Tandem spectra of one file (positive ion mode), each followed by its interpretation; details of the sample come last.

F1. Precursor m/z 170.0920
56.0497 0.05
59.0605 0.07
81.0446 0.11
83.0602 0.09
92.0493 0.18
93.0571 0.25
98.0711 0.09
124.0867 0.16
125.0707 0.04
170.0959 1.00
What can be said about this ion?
Unassigned. RT 5.0 min.

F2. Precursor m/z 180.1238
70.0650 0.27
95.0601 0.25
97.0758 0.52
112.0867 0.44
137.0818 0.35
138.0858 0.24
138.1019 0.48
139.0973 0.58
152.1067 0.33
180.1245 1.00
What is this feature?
The ion is C8H14N5+. (p = 0.99). RT 5.0 min.
Peak formulas, by exact mass: m/z 180.1245 precursor; m/z 139.0973 C6H11N4+ (loss of C2H3N); m/z 138.1019 C7H12N3+ (loss of CH2N2); m/z 137.0818 C6H9N4+ (loss of C2H5N); m/z 112.0867 C5H10N3+ (loss of C3H4N2); m/z 97.0758 C5H9N2+ (loss of C3H5N3); m/z 95.0601 C5H7N2+ (loss of C3H7N3); m/z 70.0650 C4H8N+

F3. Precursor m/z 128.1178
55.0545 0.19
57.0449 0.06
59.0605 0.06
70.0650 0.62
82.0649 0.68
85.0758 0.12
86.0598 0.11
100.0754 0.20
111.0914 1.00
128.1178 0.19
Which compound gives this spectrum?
The ion is C6H14N3+. (p = 1.00). RT 5.0 min.
Peak formulas, by exact mass: m/z 128.1178 precursor; m/z 111.0914 C6H11N2+ (loss of NH3); m/z 85.0758 C4H9N2+ (loss of C2H5N); m/z 82.0649 C5H8N+ (loss of CH6N2); m/z 70.0650 C4H8N+ (loss of C2H6N2); m/z 59.0605 C2H7N2+ (loss of C4H7N); m/z 57.0449 C2H5N2+ (loss of C4H9N); m/z 55.0545 C4H7+ (loss of C2H7N3)

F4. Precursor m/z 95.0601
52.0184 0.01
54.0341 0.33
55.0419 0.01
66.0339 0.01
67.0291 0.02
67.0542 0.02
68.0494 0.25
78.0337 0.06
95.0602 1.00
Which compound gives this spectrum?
The ion is C5H7N2+. Likely class: Organonitrogen compounds. (p = 1.00). RT 5.0 min.
Peak formulas, by exact mass: m/z 95.0602 precursor; m/z 78.0337 C5H4N+ (loss of NH3); m/z 68.0494 C4H6N+ (loss of HCN); m/z 67.0291 C3H3N2+ (loss of C2H4); m/z 66.0339 C4H4N+ (loss of CH3N); m/z 54.0341 C3H4N+ (loss of C2H3N)

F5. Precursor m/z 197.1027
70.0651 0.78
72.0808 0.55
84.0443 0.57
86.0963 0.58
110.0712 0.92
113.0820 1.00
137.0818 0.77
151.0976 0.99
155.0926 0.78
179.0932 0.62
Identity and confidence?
Tentative composition C8H13N4O2+. (p = 0.77). RT 5.1 min.
Peak formulas, by exact mass: m/z 179.0932 C8H11N4O+ (loss of H2O); m/z 155.0926 C6H11N4O+ (loss of C2H2O); m/z 151.0976 C7H11N4+ (loss of CH2O2); m/z 137.0818 C6H9N4+ (loss of C2H4O2); m/z 113.0820 C4H9N4+ (loss of C4H4O2); m/z 110.0712 C5H8N3+ (loss of C3H5NO2); m/z 86.0963 C5H12N+; m/z 84.0443 C4H6NO+; m/z 72.0808 C4H10N+; m/z 70.0651 C4H8N+

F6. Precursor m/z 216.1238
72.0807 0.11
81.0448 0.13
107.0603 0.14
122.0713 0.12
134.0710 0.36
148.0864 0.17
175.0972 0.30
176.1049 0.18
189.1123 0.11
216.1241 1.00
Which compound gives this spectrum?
The ion is C11H14N5+. (p = 1.00). RT 5.1 min.
Peak formulas, by exact mass: m/z 216.1241 precursor; m/z 189.1123 C10H13N4+ (loss of HCN); m/z 176.1049 C9H12N4+•; m/z 175.0972 C9H11N4+ (loss of C2H3N); m/z 148.0864 C8H10N3+ (loss of C3H4N2); m/z 134.0710 C7H8N3+ (loss of C4H6N2); m/z 122.0713 C6H8N3+ (loss of C5H6N2); m/z 107.0603 C6H7N2+; m/z 81.0448 C4H5N2+; m/z 72.0807 C4H10N+

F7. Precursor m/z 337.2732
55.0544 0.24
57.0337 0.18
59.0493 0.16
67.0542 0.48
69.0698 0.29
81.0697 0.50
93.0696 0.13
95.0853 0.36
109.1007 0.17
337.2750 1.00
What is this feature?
No confident match or formula. RT 5.2 min.

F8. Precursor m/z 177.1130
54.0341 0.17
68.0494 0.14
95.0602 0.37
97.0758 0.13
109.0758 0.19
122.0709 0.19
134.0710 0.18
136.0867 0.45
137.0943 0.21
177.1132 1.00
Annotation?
The ion is C9H13N4+. (p = 1.00). RT 5.2 min.
Peak formulas, by exact mass: m/z 177.1132 precursor; m/z 137.0943 C7H11N3+•; m/z 136.0867 C7H10N3+ (loss of C2H3N); m/z 134.0710 C7H8N3+ (loss of C2H5N); m/z 122.0709 C6H8N3+ (loss of C3H5N); m/z 109.0758 C6H9N2+ (loss of C3H4N2); m/z 97.0758 C5H9N2+ (loss of C4H4N2); m/z 95.0602 C5H7N2+ (loss of C4H6N2); m/z 68.0494 C4H6N+; m/z 54.0341 C3H4N+

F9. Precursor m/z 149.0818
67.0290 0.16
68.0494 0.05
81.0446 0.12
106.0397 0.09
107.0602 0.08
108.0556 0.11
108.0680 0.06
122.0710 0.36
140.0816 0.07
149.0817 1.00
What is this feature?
The ion is C7H9N4+. (p = 1.00). RT 5.2 min.
Peak formulas, by exact mass: m/z 149.0817 precursor; m/z 122.0710 C6H8N3+ (loss of HCN); m/z 108.0680 C6H8N2+•; m/z 108.0556 C5H6N3+ (loss of C2H3N); m/z 107.0602 C6H7N2+ (loss of CH2N2); m/z 106.0397 C5H4N3+ (loss of C2H5N); m/z 81.0446 C4H5N2+ (loss of C3H4N2); m/z 68.0494 C4H6N+ (loss of C3H3N3); m/z 67.0290 C3H3N2+ (loss of C4H6N2)

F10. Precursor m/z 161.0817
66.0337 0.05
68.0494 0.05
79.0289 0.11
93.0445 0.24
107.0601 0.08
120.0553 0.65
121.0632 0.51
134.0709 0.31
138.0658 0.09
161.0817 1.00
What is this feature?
The ion is C8H9N4+. (p = 1.00). RT 5.2 min.
Peak formulas, by exact mass: m/z 161.0817 precursor; m/z 134.0709 C7H8N3+ (loss of HCN); m/z 121.0632 C6H7N3+•; m/z 120.0553 C6H6N3+ (loss of C2H3N); m/z 107.0601 C6H7N2+ (loss of C2H2N2); m/z 93.0445 C5H5N2+ (loss of C3H4N2); m/z 79.0289 C4H3N2+ (loss of C4H6N2); m/z 68.0494 C4H6N+ (loss of C4H3N3); m/z 66.0337 C4H4N+ (loss of C4H5N3)

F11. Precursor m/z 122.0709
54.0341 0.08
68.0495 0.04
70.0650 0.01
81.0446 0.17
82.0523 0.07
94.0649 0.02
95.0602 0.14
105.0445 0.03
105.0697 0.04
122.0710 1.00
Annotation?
The ion is C6H8N3+. (p = 1.00). RT 5.2 min.
Peak formulas, by exact mass: m/z 122.0710 precursor; m/z 105.0445 C6H5N2+ (loss of NH3); m/z 95.0602 C5H7N2+ (loss of HCN); m/z 81.0446 C4H5N2+ (loss of C2H3N); m/z 68.0495 C4H6N+ (loss of C2H2N2); m/z 54.0341 C3H4N+ (loss of C3H4N2)

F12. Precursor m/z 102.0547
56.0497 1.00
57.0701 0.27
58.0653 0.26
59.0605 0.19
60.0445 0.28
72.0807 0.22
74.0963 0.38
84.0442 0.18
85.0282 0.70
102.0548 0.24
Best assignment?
The ion is C4H8NO2+. (p = 1.00). RT 5.3 min.
Chance of each structure: 12% Homoserine lactone, NC1CCOC1=O as [M+H]+; 6% 2-aminobut-3-enoic acid, C=CC(N)C(=O)O as [M+H]+; 5% 4-aminooxolan-2-one, NC1COC(=O)C1 as [M+H]+; 5% .gamma.-Amino-.beta.-hydroxybutyric acid, NCC(O)CC(=O)O as [M+H-H2O]+; 4% 5-aminooxolan-2-one, NC1CCC(=O)O1 as [M+H]+; 68% none of these
Peak formulas, by exact mass: m/z 102.0548 precursor; m/z 85.0282 C4H5O2+ (loss of NH3); m/z 84.0442 C4H6NO+ (loss of H2O); m/z 60.0445 C2H6NO+ (loss of C2H2O); m/z 58.0653 C3H8N+ (loss of CO2); m/z 56.0497 C3H6N+ (loss of CH2O2)

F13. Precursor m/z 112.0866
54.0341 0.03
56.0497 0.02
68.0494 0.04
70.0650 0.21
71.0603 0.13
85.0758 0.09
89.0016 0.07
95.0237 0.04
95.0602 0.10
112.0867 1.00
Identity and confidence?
The ion is C5H10N3+. (p = 1.00). RT 5.3 min.
Peak formulas, by exact mass: m/z 112.0867 precursor; m/z 95.0602 C5H7N2+ (loss of NH3); m/z 85.0758 C4H9N2+ (loss of HCN); m/z 71.0603 C3H7N2+ (loss of C2H3N); m/z 70.0650 C4H8N+ (loss of CH2N2); m/z 68.0494 C4H6N+ (loss of CH4N2); m/z 56.0497 C3H6N+ (loss of C2H4N2); m/z 54.0341 C3H4N+ (loss of C2H6N2)

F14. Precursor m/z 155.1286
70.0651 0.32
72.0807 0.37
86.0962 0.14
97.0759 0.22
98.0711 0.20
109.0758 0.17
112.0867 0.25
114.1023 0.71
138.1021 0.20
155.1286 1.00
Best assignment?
The ion is C7H15N4+. (p = 1.00). RT 5.3 min.
Peak formulas, by exact mass: m/z 155.1286 precursor; m/z 138.1021 C7H12N3+ (loss of NH3); m/z 114.1023 C5H12N3+ (loss of C2H3N); m/z 112.0867 C5H10N3+ (loss of C2H5N); m/z 109.0758 C6H9N2+ (loss of CH6N2); m/z 98.0711 C4H8N3+ (loss of C3H7N); m/z 97.0759 C5H9N2+ (loss of C2H6N2); m/z 86.0962 C5H12N+ (loss of C2H3N3); m/z 72.0807 C4H10N+ (loss of C3H5N3); m/z 70.0651 C4H8N+ (loss of C3H7N3)

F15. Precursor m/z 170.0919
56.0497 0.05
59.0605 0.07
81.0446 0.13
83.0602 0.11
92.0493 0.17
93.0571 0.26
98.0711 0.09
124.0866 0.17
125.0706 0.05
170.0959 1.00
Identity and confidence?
No confident match or formula. RT 5.3 min.

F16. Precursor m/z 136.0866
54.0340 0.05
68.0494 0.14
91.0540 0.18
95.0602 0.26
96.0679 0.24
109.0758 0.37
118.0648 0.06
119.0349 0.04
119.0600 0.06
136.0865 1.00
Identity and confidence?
The ion is C7H10N3+. (p = 1.00). RT 5.3 min.
Peak formulas, by exact mass: m/z 136.0865 precursor; m/z 119.0600 C7H7N2+ (loss of NH3); m/z 109.0758 C6H9N2+ (loss of HCN); m/z 95.0602 C5H7N2+ (loss of C2H3N); m/z 68.0494 C4H6N+ (loss of C3H4N2); m/z 54.0340 C3H4N+ (loss of C4H6N2)

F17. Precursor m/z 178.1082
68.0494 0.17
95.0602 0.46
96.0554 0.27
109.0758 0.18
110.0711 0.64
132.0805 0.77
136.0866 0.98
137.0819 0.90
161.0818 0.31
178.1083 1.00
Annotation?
The ion is C8H12N5+. (p = 1.00). RT 5.4 min.
Peak formulas, by exact mass: m/z 178.1083 precursor; m/z 161.0818 C8H9N4+ (loss of NH3); m/z 137.0819 C6H9N4+ (loss of C2H3N); m/z 136.0866 C7H10N3+ (loss of CH2N2); m/z 110.0711 C5H8N3+ (loss of C3H4N2); m/z 109.0758 C6H9N2+ (loss of C2H3N3); m/z 96.0554 C4H6N3+ (loss of C4H6N2); m/z 95.0602 C5H7N2+ (loss of C3H5N3); m/z 68.0494 C4H6N+

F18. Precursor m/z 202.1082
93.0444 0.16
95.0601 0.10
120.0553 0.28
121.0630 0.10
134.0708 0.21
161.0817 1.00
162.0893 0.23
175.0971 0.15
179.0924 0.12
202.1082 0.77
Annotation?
The ion is C10H12N5+. (p = 0.99). RT 5.4 min.
Peak formulas, by exact mass: m/z 202.1082 precursor; m/z 175.0971 C9H11N4+ (loss of HCN); m/z 162.0893 C8H10N4+•; m/z 161.0817 C8H9N4+ (loss of C2H3N); m/z 134.0708 C7H8N3+ (loss of C3H4N2); m/z 121.0630 C6H7N3+•; m/z 120.0553 C6H6N3+ (loss of C4H6N2); m/z 95.0601 C5H7N2+; m/z 93.0444 C5H5N2+

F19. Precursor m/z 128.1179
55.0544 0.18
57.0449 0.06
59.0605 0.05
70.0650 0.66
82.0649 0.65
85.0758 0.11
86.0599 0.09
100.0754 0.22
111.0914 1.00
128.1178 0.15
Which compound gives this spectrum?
The ion is C6H14N3+. (p = 1.00). RT 5.4 min.
Peak formulas, by exact mass: m/z 128.1178 precursor; m/z 111.0914 C6H11N2+ (loss of NH3); m/z 85.0758 C4H9N2+ (loss of C2H5N); m/z 82.0649 C5H8N+ (loss of CH6N2); m/z 70.0650 C4H8N+ (loss of C2H6N2); m/z 59.0605 C2H7N2+ (loss of C4H7N); m/z 57.0449 C2H5N2+ (loss of C4H9N); m/z 55.0544 C4H7+ (loss of C2H7N3)

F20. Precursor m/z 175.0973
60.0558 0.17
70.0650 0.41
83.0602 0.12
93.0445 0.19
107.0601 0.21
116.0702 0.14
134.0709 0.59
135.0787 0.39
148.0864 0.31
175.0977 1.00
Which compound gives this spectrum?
The ion is C9H11N4+. (p = 0.99). RT 5.5 min.
Peak formulas, by exact mass: m/z 175.0977 precursor; m/z 148.0864 C8H10N3+ (loss of HCN); m/z 135.0787 C7H9N3+•; m/z 134.0709 C7H8N3+ (loss of C2H3N); m/z 107.0601 C6H7N2+ (loss of C3H4N2); m/z 93.0445 C5H5N2+ (loss of C4H6N2); m/z 83.0602 C4H7N2+ (loss of C5H4N2); m/z 70.0650 C4H8N+

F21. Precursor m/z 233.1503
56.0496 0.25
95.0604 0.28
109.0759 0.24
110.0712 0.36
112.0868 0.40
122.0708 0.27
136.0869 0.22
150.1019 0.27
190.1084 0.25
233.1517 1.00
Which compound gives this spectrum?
The ion is C11H17N6+. This ion alone may not settle the call. (p = 0.98). RT 5.5 min.
Peak formulas, by exact mass: m/z 233.1517 precursor; m/z 190.1084 C9H12N5+ (loss of C2H5N); m/z 150.1019 C8H12N3+ (loss of C3H5N3); m/z 136.0869 C7H10N3+ (loss of C4H7N3); m/z 122.0708 C6H8N3+; m/z 112.0868 C5H10N3+; m/z 110.0712 C5H8N3+; m/z 109.0759 C6H9N2+; m/z 95.0604 C5H7N2+; m/z 56.0496 C3H6N+

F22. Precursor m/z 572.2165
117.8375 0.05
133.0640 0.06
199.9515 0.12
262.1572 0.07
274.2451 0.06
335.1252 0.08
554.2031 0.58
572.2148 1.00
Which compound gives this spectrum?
Not annotated. RT 5.5 min.

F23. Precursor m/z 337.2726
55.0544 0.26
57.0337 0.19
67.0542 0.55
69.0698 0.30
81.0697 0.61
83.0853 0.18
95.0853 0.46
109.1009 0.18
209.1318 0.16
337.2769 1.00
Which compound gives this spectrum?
No confident match or formula. RT 5.5 min.

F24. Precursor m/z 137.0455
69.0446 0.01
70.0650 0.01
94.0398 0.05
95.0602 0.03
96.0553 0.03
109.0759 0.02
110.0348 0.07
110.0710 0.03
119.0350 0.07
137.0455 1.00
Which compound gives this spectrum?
Likely formula C5H4N4O ([M+H]+, ion C5H5N4O+). (p = 1.00). RT 5.6 min.
Chance of each structure for C5H4N4O [M+H]+: 20% Hypoxanthine, Oc1ncnc2nc[nH]c12; 12% Allopurinol, Oc1ncnc2n[nH]cc12; 4% 3H-[1,2,4]triazolo[1,5-c]pyrimidin-7-one, O=c1cc2nc[nH]n2cn1; 64% none of these
Peak formulas, by exact mass: m/z 137.0455 precursor; m/z 119.0350 C5H3N4+ (loss of H2O); m/z 110.0348 C4H4N3O+ (loss of HCN); m/z 94.0398 C4H4N3+ (loss of HNCO); m/z 69.0446 C3H5N2+ (loss of C2N2O)

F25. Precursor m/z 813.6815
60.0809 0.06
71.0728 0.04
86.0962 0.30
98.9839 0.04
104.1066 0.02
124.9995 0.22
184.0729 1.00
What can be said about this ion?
Lipid: SM 42:2;O2 (C47H93N2O6P, [M+H]+). RT 5.6 min.
Peak formulas, by exact mass: m/z 184.0729 C5H15NO4P+; m/z 124.9995 C2H6O4P+; m/z 86.0962 C5H12N+; m/z 60.0809 C3H10N+

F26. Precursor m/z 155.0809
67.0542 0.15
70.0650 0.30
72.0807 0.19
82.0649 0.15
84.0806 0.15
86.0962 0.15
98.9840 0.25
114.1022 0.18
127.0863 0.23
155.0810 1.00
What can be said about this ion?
The ion is C7H11N2O2+. (p = 0.99). RT 5.6 min.
Peak formulas, by exact mass: m/z 155.0810 precursor; m/z 127.0863 C6H11N2O+ (loss of CO); m/z 84.0806 C5H10N+ (loss of C2HNO2); m/z 82.0649 C5H8N+ (loss of C2H3NO2); m/z 72.0807 C4H10N+ (loss of C3HNO2); m/z 70.0650 C4H8N+ (loss of C3H3NO2); m/z 67.0542 C5H7+ (loss of C2H4N2O2)

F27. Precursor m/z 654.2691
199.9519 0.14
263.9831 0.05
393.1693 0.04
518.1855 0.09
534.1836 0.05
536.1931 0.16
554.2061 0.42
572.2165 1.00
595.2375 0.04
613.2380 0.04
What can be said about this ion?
Unassigned. RT 5.7 min.

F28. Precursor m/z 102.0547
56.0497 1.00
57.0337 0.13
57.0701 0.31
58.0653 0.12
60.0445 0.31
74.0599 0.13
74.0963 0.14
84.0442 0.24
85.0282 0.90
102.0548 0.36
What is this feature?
The ion is C4H8NO2+. Possibly formed in the source. (p = 1.00). RT 5.7 min.
Peak formulas, by exact mass: m/z 102.0548 precursor; m/z 85.0282 C4H5O2+ (loss of NH3); m/z 84.0442 C4H6NO+ (loss of H2O); m/z 74.0599 C3H8NO+ (loss of CO); m/z 60.0445 C2H6NO+ (loss of C2H2O); m/z 58.0653 C3H8N+ (loss of CO2); m/z 57.0337 C3H5O+ (loss of CH3NO); m/z 56.0497 C3H6N+ (loss of CH2O2)

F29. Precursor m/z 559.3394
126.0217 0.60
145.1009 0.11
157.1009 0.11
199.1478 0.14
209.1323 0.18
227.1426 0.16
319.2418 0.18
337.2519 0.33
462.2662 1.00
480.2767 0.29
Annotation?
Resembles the [M+NH4]+ spectrum of Taurocholic acid (CC(CCC(=O)NCCS(=O)(=O)O)C1CCC2C3C(O)CC4CC(O)CCC4(C)C3CC(O)C12C, m/z 533.3255); the precursor differs by +C2H2. (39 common, 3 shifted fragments) Ion C28H51N2O7S+, neutral C28H47NO7S. Probably C2H2 more (two carbons and a double bond); the site is not known. The link is tentative. RT 5.7 min.
Peak formulas, by exact mass: m/z 480.2767 C26H42NO5S+ (loss of C2H9NO2); m/z 462.2662 C26H40NO4S+ (loss of C2H11NO3); m/z 337.2519 C16H37N2O3S+; m/z 227.1426 C16H19O+; m/z 199.1478 C15H19+; m/z 157.1009 C12H13+; m/z 145.1009 C11H13+; m/z 126.0217 C2H8NO3S+

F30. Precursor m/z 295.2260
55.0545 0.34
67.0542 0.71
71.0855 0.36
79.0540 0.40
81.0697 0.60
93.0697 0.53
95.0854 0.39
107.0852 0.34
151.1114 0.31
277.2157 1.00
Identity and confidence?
[M+H]+ of FA 18:3;O, C18H30O3; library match, given at the level the spectrum supports. Only the carbons, unsaturation and extra oxygens of the chain are known. (fatty acid). RT 5.7 min.
Peak formulas, by exact mass: m/z 277.2157 C18H29O2+ (loss of H2O); m/z 151.1114 C10H15O+; m/z 107.0852 C8H11+; m/z 95.0854 C7H11+; m/z 93.0697 C7H9+; m/z 81.0697 C6H9+; m/z 79.0540 C6H7+; m/z 71.0855 C5H11+; m/z 67.0542 C5H7+; m/z 55.0545 C4H7+

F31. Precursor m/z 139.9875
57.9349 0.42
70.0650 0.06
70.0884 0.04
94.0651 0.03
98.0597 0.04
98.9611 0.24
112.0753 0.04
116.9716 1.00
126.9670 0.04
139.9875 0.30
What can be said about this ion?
No confident match or formula. RT 5.7 min.

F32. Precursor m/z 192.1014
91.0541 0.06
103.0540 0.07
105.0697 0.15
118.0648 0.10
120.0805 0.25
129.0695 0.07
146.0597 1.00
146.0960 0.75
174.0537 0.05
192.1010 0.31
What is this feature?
The ion is C11H14NO2+. (p = 0.99). RT 5.7 min.
Peak formulas, by exact mass: m/z 192.1010 precursor; m/z 146.0960 C10H12N+ (loss of CH2O2); m/z 146.0597 C9H8NO+ (loss of C2H6O); m/z 129.0695 C10H9+ (loss of CH5NO2); m/z 120.0805 C8H10N+ (loss of C3H4O2); m/z 118.0648 C8H8N+ (loss of C3H6O2); m/z 105.0697 C8H9+ (loss of C3H5NO2); m/z 103.0540 C8H7+ (loss of C3H7NO2); m/z 91.0541 C7H7+

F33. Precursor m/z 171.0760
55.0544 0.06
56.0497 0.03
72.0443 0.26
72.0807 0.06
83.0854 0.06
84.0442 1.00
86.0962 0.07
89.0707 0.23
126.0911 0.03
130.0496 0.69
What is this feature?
The ion is C7H11N2O3+. Likely class: Carboxylic acids and derivatives. (p = 1.00). RT 5.8 min.
Peak formulas, by exact mass: m/z 130.0496 C5H8NO3+ (loss of C2H3N); m/z 89.0707 C3H9N2O+ (loss of C4H2O2); m/z 84.0442 C4H6NO+ (loss of C3H5NO2); m/z 83.0854 C6H11+ (loss of CN2O3); m/z 72.0807 C4H10N+ (loss of C3HNO3); m/z 72.0443 C3H6NO+ (loss of C4H5NO2); m/z 55.0544 C4H7+

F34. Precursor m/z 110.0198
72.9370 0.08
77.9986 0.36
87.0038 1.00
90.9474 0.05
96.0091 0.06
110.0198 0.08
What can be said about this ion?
Not annotated. RT 5.8 min.

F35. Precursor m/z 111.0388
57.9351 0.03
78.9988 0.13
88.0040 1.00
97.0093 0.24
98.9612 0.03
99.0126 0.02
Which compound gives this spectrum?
Unassigned. RT 5.9 min.

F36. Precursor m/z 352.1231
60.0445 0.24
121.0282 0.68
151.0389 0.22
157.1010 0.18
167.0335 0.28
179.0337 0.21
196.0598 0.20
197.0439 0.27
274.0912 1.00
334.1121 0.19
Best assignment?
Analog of Aceneuramic acid (CC(=O)NC(C(O)CC(=O)C(=O)O)C(O)C(O)C(O)CO); mass difference +42.0106, +C2H2O. 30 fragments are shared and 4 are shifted. Likely C13H21NO10, observed as [M+H]+. Suggests an acetyl group added. The scaffold is a hypothesis. RT 5.9 min.
Peak formulas, by exact mass: m/z 334.1121 C13H20NO9+ (loss of H2O); m/z 274.0912 C11H16NO7+ (loss of C2H6O3); m/z 179.0337 C9H7O4+; m/z 167.0335 C8H7O4+; m/z 151.0389 C8H7O3+; m/z 121.0282 C7H5O2+; m/z 60.0445 C2H6NO+

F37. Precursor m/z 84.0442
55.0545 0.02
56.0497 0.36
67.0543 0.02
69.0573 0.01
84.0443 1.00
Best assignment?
The ion is C4H6NO+. Possibly formed in the source. (p = 0.99). RT 5.9 min.
Peak formulas, by exact mass: m/z 84.0443 precursor; m/z 56.0497 C3H6N+ (loss of CO)

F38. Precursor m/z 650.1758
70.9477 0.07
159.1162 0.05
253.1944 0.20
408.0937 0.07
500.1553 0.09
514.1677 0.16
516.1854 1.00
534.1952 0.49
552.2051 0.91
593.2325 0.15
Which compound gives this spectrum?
No confident match or formula. RT 5.9 min.

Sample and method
Species: Mus musculus
Mass spectrometer: Q Exactive
Time: 89 days post infection
Method: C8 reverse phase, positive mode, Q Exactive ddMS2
Material: small intestine contents
Treatment: uninfected control
Dataset: Mice GIMap Small-Intestine Positive
